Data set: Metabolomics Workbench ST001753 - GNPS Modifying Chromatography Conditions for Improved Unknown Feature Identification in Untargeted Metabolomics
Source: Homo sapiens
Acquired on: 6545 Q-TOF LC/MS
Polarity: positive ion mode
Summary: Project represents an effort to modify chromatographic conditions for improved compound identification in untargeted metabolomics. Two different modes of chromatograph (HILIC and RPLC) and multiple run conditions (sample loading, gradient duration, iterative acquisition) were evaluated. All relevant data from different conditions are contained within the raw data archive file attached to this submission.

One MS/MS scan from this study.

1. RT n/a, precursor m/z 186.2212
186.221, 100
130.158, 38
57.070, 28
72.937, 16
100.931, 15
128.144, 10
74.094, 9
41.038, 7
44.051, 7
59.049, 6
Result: The ion is C12H28N+.
Peak formulas, by exact mass: 41.038 C3H5+ | 57.070 C4H9+ | 128.144 C8H18N+ | 130.158 C8H20N+ | 186.221 precursor
